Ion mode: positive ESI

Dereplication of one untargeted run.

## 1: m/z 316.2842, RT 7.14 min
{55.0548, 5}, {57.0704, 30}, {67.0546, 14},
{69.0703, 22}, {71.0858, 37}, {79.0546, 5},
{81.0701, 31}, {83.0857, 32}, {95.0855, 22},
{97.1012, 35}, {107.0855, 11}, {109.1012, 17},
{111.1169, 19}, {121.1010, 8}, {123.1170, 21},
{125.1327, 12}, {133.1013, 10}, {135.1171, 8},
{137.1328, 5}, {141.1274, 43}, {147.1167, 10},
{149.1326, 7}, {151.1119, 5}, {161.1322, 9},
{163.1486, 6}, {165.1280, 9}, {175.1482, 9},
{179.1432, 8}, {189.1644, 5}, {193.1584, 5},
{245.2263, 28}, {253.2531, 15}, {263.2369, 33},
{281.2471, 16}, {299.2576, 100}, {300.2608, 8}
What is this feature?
Likely formula C18H34O3 ([M+NH4]+, ion C18H38NO3+). (p = 0.98).
Chance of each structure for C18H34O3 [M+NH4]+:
  10-Oxooctadecanoic acid, CCCCCCCCC(=O)CCCCCCCCC(=O)O 0.30
  FA 18:1+1O, CCCCCCCCC1OC1CCCCCCCC(=O)O 0.11
  none of these 0.59

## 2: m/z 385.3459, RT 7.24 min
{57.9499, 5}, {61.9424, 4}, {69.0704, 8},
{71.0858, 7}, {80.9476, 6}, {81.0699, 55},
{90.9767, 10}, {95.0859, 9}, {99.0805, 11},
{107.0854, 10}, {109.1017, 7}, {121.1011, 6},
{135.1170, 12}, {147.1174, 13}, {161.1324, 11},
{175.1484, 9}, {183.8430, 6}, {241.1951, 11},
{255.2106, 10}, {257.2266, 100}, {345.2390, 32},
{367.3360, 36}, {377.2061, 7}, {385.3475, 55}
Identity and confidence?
Composition C27H45O+; not identified further. (p = 1.00)

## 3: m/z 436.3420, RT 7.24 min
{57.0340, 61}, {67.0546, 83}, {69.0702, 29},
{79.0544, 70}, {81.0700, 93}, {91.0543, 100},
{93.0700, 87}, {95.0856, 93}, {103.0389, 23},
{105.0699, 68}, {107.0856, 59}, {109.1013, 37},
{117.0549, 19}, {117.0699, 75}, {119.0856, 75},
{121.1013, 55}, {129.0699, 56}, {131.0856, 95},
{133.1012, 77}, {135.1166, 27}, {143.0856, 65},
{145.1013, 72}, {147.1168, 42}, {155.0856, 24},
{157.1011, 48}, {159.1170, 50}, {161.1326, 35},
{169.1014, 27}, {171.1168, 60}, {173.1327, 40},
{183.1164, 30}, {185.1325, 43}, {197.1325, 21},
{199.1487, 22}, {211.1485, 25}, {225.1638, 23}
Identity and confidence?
Composition C26H46NO4+; not identified further. (p = 0.99)

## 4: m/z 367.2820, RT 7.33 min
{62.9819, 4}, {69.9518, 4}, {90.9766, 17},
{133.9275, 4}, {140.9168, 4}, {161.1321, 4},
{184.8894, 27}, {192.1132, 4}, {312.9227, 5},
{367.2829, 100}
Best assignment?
Not annotated.

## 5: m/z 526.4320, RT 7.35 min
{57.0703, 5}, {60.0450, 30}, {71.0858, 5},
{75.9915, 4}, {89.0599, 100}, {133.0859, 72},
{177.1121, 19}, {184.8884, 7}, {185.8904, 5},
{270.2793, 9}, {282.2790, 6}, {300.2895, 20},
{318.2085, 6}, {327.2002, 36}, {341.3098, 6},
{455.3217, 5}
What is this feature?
Composition C27H60NO8+; not identified further. (p = 0.99)

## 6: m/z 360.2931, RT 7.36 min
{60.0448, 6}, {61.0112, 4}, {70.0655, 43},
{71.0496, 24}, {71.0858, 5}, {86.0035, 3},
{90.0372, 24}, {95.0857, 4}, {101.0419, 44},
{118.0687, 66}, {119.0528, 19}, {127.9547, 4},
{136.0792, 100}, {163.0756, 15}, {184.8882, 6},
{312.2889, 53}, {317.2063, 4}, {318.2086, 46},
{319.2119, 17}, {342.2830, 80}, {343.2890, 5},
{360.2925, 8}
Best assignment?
Likely formula C20H41NO2S ([M+H]+, ion C20H42NO2S+). (p = 0.98)

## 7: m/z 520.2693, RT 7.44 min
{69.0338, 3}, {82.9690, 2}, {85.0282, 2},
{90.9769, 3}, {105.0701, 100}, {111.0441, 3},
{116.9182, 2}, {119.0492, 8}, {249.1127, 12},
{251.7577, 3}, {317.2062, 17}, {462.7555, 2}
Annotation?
Unassigned.

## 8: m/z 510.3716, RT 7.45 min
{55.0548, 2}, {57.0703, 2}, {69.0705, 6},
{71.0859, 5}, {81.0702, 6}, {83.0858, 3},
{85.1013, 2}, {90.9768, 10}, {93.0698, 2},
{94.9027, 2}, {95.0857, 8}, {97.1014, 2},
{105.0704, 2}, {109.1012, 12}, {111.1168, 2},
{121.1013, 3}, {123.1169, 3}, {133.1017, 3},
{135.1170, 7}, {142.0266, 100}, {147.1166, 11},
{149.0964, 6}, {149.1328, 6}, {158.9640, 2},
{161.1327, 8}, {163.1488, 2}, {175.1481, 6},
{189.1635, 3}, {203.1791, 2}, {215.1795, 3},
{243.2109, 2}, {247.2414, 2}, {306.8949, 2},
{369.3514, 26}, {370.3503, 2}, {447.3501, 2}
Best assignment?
[M+H]+ of C29H52NO4P; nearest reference CC(C)CCCC(C)C1CCC2C3CC=C4CC(OP(=O)(O)OCCN)CCC4(C)C3CCC12C, or a close isomer.
